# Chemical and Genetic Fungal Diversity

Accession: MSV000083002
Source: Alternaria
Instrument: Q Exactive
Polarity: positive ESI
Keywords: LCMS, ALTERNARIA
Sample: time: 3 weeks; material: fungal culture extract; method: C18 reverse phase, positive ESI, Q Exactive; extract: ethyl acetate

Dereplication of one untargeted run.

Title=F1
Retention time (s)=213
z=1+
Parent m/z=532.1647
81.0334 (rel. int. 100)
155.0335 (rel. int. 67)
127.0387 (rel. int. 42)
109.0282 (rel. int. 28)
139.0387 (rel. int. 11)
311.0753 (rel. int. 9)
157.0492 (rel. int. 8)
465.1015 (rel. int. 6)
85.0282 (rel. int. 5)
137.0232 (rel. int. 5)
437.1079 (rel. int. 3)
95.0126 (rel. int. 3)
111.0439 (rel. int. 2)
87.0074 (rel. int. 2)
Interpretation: Ion C22H30NO14+, likely [M+NH4]+ of C22H26O14; structure open.
Peak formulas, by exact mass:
  465.1015 C21H21O12+ (CH9NO2 lost)
  311.0753 C14H15O8+
  157.0492 C7H9O4+
  155.0335 C7H7O4+
  139.0387 C7H7O3+
  137.0232 C7H5O3+
  127.0387 C6H7O3+
  109.0282 C6H5O2+
  85.0282 C4H5O2+
  81.0334 C5H5O+

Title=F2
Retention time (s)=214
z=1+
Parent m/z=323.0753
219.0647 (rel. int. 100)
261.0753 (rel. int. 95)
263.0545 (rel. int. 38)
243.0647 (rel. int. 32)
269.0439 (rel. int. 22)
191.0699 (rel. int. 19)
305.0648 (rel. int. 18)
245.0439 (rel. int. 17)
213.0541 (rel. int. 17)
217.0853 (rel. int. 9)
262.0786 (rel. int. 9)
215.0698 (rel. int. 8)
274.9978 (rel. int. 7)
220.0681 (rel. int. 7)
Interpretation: Ion C15H15O8+, likely [M+H]+ of C15H14O8; structure open.
Peak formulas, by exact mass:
  305.0648 C15H13O7+ (H2O lost)
  269.0439 C15H9O5+ (3 H2O lost)
  263.0545 C13H11O6+ (C2H4O2 lost)
  261.0753 C14H13O5+ (CH2O3 lost)
  245.0439 C13H9O5+ (C2H6O3 lost)
  243.0647 C14H11O4+ (CH4O4 lost)
  219.0647 C12H11O4+
  217.0853 C13H13O3+
  215.0698 C13H11O3+
  213.0541 C13H9O3+
  191.0699 C11H11O3+
Structure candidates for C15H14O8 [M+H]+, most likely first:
  COc1cc(O)c(C(=O)O)c(C2=CC(=O)OC2(C)CC(=O)O)c1: 32%
  COc1cc(O)c2c(c1)C1(CC(=O)O)OC(=O)CC1(C)OC2=O: 8%
  COc1cc(O)c2c(c1)C(=CC(=O)O)C(C)(CC(=O)O)OC2=O: 6%
  something else: 54%

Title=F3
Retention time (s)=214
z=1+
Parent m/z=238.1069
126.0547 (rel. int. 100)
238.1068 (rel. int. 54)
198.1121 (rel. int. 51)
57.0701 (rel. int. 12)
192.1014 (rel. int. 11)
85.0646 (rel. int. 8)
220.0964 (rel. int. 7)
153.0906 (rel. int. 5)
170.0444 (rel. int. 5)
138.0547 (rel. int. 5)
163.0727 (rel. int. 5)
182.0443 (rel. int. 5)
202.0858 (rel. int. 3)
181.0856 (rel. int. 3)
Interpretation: Ion C12H16NO4+, likely [M+H]+ of C12H15NO4; structure open.
Peak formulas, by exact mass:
  238.1068 C12H16NO4+ precursor
  220.0964 C12H14NO3+ (H2O lost)
  192.1014 C11H14NO2+ (CH2O2 lost)
  182.0443 C8H8NO4+ (C4H8 lost)
  170.0444 C7H8NO4+ (C5H8 lost)
  153.0906 C9H13O2+ (C3H3NO2 lost)
  138.0547 C7H8NO2+
  126.0547 C6H8NO2+
  85.0646 C5H9O+
  57.0701 C4H9+
Structure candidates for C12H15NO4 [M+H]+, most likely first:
  CC1=CC(=O)C2(OC2C(=O)CC(C)C)C(=O)N1: 24%
  Fruit rot toxin A, CCC(C)C(=O)C1OC12C(=O)C=C(C)N=C2O: 14%
  Isoflavipucine, Cc1cc2c(c(O)n1)OC(C(=O)CC(C)C)O2: 8%
  something else: 54%

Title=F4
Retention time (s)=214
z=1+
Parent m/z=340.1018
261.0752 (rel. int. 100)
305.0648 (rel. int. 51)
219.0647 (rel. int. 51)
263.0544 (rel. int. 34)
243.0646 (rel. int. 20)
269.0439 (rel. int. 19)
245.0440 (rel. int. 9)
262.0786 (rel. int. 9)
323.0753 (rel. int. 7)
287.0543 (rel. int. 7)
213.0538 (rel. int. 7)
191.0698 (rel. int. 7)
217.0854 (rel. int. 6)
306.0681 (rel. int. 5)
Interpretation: Composition C15H18NO8+; not identified further.
Peak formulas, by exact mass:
  323.0753 C15H15O8+ (NH3 lost)
  305.0648 C15H13O7+ (H2O + NH3 lost)
  287.0543 C15H11O6+ (2 H2O + NH3 lost)
  269.0439 C15H9O5+ (H9NO3 lost)
  263.0544 C13H11O6+ (C2H7NO2 lost)
  261.0752 C14H13O5+ (CH5NO3 lost)
  245.0440 C13H9O5+ (C2H9NO3 lost)
  243.0646 C14H11O4+ (CH7NO4 lost)
  219.0647 C12H11O4+
  217.0854 C13H13O3+
  213.0538 C13H9O3+
  191.0698 C11H11O3+

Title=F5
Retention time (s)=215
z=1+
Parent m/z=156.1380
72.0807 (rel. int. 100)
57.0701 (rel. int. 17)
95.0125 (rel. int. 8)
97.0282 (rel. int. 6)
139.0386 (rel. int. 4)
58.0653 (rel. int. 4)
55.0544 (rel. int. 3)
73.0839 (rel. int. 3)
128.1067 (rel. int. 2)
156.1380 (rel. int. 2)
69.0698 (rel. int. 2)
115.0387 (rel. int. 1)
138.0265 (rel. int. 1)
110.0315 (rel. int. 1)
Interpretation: Composition C9H18NO+; not identified further.
Peak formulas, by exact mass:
  156.1380 C9H18NO+ precursor
  72.0807 C4H10N+ (C5H8O lost)
  58.0653 C3H8N+ (C6H10O lost)
  57.0701 C4H9+ (C5H9NO lost)

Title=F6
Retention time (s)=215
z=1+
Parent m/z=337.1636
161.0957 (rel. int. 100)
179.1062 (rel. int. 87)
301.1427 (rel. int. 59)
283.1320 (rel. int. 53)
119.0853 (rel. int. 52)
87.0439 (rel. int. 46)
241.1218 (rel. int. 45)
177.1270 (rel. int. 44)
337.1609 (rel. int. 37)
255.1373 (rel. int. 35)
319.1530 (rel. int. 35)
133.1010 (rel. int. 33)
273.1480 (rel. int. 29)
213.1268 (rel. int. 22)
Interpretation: Ion C18H25O6+, likely [M+H]+ of C18H24O6; structure open.
Peak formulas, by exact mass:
  337.1609 C18H25O6+ precursor
  319.1530 C18H23O5+ (H2O lost)
  301.1427 C18H21O4+ (2 H2O lost)
  283.1320 C18H19O3+ (3 H2O lost)
  273.1480 C17H21O3+ (CH2O2 + H2O lost)
  255.1373 C17H19O2+ (CH6O4 lost)
  241.1218 C16H17O2+ (C2H8O4 lost)
  213.1268 C15H17O+
  179.1062 C11H15O2+
  177.1270 C12H17O+
  161.0957 C11H13O+
  133.1010 C10H13+
  119.0853 C9H11+
  87.0439 C4H7O2+

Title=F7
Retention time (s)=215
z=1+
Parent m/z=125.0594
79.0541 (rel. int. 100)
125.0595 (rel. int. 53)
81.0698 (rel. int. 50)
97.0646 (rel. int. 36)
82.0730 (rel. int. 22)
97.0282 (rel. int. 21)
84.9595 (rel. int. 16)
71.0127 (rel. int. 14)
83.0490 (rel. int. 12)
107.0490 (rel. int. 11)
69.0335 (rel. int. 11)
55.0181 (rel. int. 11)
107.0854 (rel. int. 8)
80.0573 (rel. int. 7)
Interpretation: Composition C7H9O2+; not identified further.
Peak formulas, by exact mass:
  125.0595 C7H9O2+ precursor
  107.0490 C7H7O+ (H2O lost)
  97.0646 C6H9O+ (CO lost)
  97.0282 C5H5O2+ (C2H4 lost)
  83.0490 C5H7O+ (C2H2O lost)
  81.0698 C6H9+ (CO2 lost)
  79.0541 C6H7+ (CH2O2 lost)
  71.0127 C3H3O2+ (C4H6 lost)
  69.0335 C4H5O+ (C3H4O lost)
  55.0181 C3H3O+ (C4H6O lost)

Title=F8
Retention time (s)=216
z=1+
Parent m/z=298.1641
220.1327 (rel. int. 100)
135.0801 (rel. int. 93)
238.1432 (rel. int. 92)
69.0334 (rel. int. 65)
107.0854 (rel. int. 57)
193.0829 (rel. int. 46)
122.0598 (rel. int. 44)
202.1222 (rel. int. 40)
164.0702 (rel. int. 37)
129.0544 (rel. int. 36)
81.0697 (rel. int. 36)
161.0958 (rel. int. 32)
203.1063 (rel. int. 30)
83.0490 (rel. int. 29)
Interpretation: Composition C15H24NO5+; not identified further.
Peak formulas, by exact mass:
  238.1432 C13H20NO3+ (C2H4O2 lost)
  220.1327 C13H18NO2+ (C2H6O3 lost)
  203.1063 C13H15O2+ (C2H9NO3 lost)
  202.1222 C13H16NO+ (C2H8O4 lost)
  164.0702 C9H10NO2+
  161.0958 C11H13O+
  135.0801 C9H11O+
  129.0544 C6H9O3+
  122.0598 C7H8NO+
  107.0854 C8H11+
  83.0490 C5H7O+
  81.0697 C6H9+
  69.0334 C4H5O+

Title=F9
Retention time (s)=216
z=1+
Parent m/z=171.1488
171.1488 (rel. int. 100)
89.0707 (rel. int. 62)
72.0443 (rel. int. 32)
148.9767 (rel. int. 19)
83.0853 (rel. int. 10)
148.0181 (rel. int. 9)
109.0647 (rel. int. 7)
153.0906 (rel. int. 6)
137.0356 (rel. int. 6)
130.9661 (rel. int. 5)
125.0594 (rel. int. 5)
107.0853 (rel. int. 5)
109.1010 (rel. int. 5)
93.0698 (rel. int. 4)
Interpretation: Ion C9H19N2O+, likely [M+H]+ of C9H18N2O; structure open.
Peak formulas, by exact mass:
  171.1488 C9H19N2O+ precursor
  109.1010 C8H13+ (CH6N2O lost)
  107.0853 C8H11+ (CH8N2O lost)
  93.0698 C7H9+ (C2H10N2O lost)
  89.0707 C3H9N2O+ (C6H10 lost)
  83.0853 C6H11+ (C3H8N2O lost)
  72.0443 C3H6NO+ (C6H13N lost)

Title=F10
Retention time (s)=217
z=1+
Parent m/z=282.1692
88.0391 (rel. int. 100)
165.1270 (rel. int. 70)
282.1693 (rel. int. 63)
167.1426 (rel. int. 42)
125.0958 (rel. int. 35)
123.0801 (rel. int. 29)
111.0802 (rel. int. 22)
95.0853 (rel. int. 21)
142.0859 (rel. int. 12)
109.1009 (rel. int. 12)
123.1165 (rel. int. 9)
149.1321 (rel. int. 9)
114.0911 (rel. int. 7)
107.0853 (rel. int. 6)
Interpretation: Composition C15H24NO4+; not identified further. Class: Carboxylic acids and derivatives.
Peak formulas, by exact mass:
  282.1693 C15H24NO4+ precursor
  167.1426 C11H19O+
  165.1270 C11H17O+
  149.1321 C11H17+
  142.0859 C7H12NO2+
  125.0958 C8H13O+
  123.1165 C9H15+
  123.0801 C8H11O+
  114.0911 C6H12NO+
  111.0802 C7H11O+
  109.1009 C8H13+
  107.0853 C8H11+
  95.0853 C7H11+
  88.0391 C3H6NO2+

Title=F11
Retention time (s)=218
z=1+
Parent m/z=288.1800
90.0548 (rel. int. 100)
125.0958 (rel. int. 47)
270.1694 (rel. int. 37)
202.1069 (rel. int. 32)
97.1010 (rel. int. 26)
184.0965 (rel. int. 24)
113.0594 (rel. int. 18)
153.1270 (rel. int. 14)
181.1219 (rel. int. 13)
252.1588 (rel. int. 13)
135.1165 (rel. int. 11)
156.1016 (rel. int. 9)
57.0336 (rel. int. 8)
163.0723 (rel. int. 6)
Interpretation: Ion C14H26NO5+, likely [M+H]+ of C14H25NO5; structure open. Class: Carboxylic acids and derivatives.
Peak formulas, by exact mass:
  270.1694 C14H24NO4+ (H2O lost)
  252.1588 C14H22NO3+ (2 H2O lost)
  202.1069 C9H16NO4+ (C5H10O lost)
  184.0965 C9H14NO3+
  181.1219 C11H17O2+
  156.1016 C8H14NO2+
  153.1270 C10H17O+
  135.1165 C10H15+
  125.0958 C8H13O+
  113.0594 C6H9O2+
  97.1010 C7H13+
  90.0548 C3H8NO2+
  57.0336 C3H5O+

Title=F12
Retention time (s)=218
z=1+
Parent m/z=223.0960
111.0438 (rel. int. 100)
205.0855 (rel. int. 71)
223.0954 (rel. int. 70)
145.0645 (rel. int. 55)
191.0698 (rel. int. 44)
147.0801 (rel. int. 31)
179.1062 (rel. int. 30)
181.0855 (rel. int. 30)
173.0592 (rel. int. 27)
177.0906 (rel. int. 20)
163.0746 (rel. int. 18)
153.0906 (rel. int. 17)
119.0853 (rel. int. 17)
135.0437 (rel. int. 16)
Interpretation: Composition C12H15O4+; not identified further.
Peak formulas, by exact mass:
  223.0954 C12H15O4+ precursor
  205.0855 C12H13O3+ (H2O lost)
  191.0698 C11H11O3+ (CH4O lost)
  181.0855 C10H13O3+ (C2H2O lost)
  179.1062 C11H15O2+ (CO2 lost)
  177.0906 C11H13O2+ (CH2O2 lost)
  173.0592 C11H9O2+ (CH6O2 lost)
  163.0746 C10H11O2+ (C2H4O2 lost)
  153.0906 C9H13O2+ (C3H2O2 lost)
  147.0801 C10H11O+ (C2H4O3 lost)
  145.0645 C10H9O+ (C2H6O3 lost)
  135.0437 C8H7O2+ (C4H8O2 lost)
  119.0853 C9H11+
  111.0438 C6H7O2+

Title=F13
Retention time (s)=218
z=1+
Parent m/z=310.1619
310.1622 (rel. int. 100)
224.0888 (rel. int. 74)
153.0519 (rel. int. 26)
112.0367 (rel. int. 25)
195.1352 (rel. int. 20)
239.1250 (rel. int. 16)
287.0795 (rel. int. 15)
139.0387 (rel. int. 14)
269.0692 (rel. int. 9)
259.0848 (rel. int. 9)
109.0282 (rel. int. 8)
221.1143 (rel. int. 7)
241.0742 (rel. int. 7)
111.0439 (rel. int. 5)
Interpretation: Ion C14H25NNaO5+, likely [M+Na]+ of C14H25NO5; structure open. Class: Carboxylic acids and derivatives.
Peak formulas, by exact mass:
  310.1622 C14H25NNaO5+ precursor
  239.1250 C11H20NaO4+ (C3H5NO lost)
  224.0888 C9H15NNaO4+ (C5H10O lost)
  221.1143 C11H18NaO3+ (C3H7NO2 lost)
  195.1352 C10H20NaO2+
  153.0519 C6H10NaO3+
  139.0387 C7H7O3+
  112.0367 C3H7NNaO2+
  111.0439 C6H7O2+
  109.0282 C6H5O2+

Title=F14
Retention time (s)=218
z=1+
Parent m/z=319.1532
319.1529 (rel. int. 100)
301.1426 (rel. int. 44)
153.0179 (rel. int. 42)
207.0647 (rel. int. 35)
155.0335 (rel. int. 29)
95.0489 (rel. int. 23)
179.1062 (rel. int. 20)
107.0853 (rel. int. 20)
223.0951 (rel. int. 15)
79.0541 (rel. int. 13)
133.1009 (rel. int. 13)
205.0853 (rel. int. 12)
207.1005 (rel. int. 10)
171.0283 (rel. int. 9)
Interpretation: Composition C18H23O5+; not identified further.
Peak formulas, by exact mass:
  319.1529 C18H23O5+ precursor
  301.1426 C18H21O4+ (H2O lost)
  223.0951 C12H15O4+ (C6H8O lost)
  207.1005 C12H15O3+
  207.0647 C11H11O4+
  205.0853 C12H13O3+
  179.1062 C11H15O2+
  171.0283 C7H7O5+
  155.0335 C7H7O4+
  153.0179 C7H5O4+
  133.1009 C10H13+
  107.0853 C8H11+
  95.0489 C6H7O+
  79.0541 C6H7+

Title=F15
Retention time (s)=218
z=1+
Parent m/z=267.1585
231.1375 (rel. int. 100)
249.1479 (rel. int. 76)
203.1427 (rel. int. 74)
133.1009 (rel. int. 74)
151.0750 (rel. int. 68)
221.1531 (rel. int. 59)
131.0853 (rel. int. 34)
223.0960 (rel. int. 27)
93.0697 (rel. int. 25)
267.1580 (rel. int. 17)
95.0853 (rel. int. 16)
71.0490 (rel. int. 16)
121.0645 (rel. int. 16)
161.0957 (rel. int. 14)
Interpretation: Composition C15H23O4+; not identified further.
Peak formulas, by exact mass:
  267.1580 C15H23O4+ precursor
  249.1479 C15H21O3+ (H2O lost)
  231.1375 C15H19O2+ (2 H2O lost)
  223.0960 C12H15O4+ (C3H8 lost)
  221.1531 C14H21O2+ (CH2O2 lost)
  203.1427 C14H19O+ (CH2O2 + H2O lost)
  161.0957 C11H13O+
  151.0750 C9H11O2+
  133.1009 C10H13+
  131.0853 C10H11+
  121.0645 C8H9O+
  95.0853 C7H11+
  93.0697 C7H9+
  71.0490 C4H7O+

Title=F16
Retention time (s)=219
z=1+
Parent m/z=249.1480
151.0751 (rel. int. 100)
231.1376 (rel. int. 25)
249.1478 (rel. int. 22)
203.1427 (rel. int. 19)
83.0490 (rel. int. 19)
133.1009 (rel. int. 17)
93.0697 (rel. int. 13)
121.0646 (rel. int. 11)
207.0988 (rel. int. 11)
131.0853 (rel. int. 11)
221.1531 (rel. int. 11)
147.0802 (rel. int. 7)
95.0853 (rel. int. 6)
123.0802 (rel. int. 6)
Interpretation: Composition C15H21O3+; not identified further. May be an in-source fragment of F15.
Peak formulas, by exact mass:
  249.1478 C15H21O3+ precursor
  231.1376 C15H19O2+ (H2O lost)
  221.1531 C14H21O2+ (CO lost)
  203.1427 C14H19O+ (CH2O2 lost)
  151.0751 C9H11O2+ (C6H10O lost)
  147.0802 C10H11O+
  133.1009 C10H13+
  131.0853 C10H11+
  123.0802 C8H11O+
  121.0646 C8H9O+
  95.0853 C7H11+
  93.0697 C7H9+
  83.0490 C5H7O+

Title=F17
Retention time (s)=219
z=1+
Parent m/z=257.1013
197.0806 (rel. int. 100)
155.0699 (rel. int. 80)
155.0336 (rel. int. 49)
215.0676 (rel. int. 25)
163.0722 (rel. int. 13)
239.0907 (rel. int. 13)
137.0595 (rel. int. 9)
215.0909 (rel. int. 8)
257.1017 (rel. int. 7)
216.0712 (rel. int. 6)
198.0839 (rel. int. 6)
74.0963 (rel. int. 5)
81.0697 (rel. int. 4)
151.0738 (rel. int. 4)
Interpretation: Ion C12H17O6+, likely [M+H]+ of C12H16O6; structure open.
Peak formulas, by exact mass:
  257.1017 C12H17O6+ precursor
  239.0907 C12H15O5+ (H2O lost)
  215.0909 C10H15O5+ (C2H2O lost)
  197.0806 C10H13O4+ (C2H4O2 lost)
  155.0699 C8H11O3+
  155.0336 C7H7O4+
  137.0595 C8H9O2+

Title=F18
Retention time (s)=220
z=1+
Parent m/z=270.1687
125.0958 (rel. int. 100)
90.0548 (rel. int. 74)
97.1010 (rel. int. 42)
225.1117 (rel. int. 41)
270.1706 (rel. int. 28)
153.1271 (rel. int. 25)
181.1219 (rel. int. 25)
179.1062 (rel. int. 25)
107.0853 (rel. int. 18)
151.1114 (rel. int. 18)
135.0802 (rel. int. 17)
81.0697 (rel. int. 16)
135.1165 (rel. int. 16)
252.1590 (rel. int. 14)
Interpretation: Composition C14H24NO4+; not identified further. Class: Carboxylic acids and derivatives.
Peak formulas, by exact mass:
  270.1706 C14H24NO4+ precursor
  252.1590 C14H22NO3+ (H2O lost)
  225.1117 C12H17O4+ (C2H7N lost)
  181.1219 C11H17O2+ (C3H7NO2 lost)
  179.1062 C11H15O2+ (C3H9NO2 lost)
  153.1271 C10H17O+
  151.1114 C10H15O+
  135.1165 C10H15+
  135.0802 C9H11O+
  125.0958 C8H13O+
  107.0853 C8H11+
  97.1010 C7H13+
  90.0548 C3H8NO2+
  81.0697 C6H9+
Structure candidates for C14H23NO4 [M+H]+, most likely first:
  CCCCC=C(C)C(=O)C(C)C(=O)NC(C)C(=O)O (in silico): 10%
  something else: 90%

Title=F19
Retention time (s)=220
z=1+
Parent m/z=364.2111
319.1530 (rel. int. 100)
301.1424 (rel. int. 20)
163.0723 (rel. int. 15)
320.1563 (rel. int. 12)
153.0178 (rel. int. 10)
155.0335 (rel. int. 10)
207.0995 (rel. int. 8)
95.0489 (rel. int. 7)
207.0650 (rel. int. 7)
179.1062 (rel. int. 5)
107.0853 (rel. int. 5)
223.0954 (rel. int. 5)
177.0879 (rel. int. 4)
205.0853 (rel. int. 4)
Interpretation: Composition C20H30NO5+; not identified further.
Peak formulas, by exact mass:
  319.1530 C18H23O5+ (C2H7N lost)
  301.1424 C18H21O4+ (C2H9NO lost)
  223.0954 C12H15O4+
  207.0650 C11H11O4+
  179.1062 C11H15O2+
  155.0335 C7H7O4+
  153.0178 C7H5O4+
  107.0853 C8H11+
  95.0489 C6H7O+

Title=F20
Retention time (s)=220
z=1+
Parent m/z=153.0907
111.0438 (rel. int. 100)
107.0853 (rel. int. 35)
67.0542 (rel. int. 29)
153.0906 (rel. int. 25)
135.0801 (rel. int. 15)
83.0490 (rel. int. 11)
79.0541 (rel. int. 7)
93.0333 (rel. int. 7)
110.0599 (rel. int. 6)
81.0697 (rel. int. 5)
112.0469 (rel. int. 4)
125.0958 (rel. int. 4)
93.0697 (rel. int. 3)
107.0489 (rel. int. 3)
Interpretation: Composition C9H13O2+; not identified further.
Peak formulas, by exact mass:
  153.0906 C9H13O2+ precursor
  135.0801 C9H11O+ (H2O lost)
  111.0438 C6H7O2+ (C3H6 lost)
  107.0853 C8H11+ (CH2O2 lost)
  93.0333 C6H5O+ (C3H8O lost)
  83.0490 C5H7O+ (C4H6O lost)
  81.0697 C6H9+ (C3H4O2 lost)
  79.0541 C6H7+ (C3H6O2 lost)
  67.0542 C5H7+ (C4H6O2 lost)
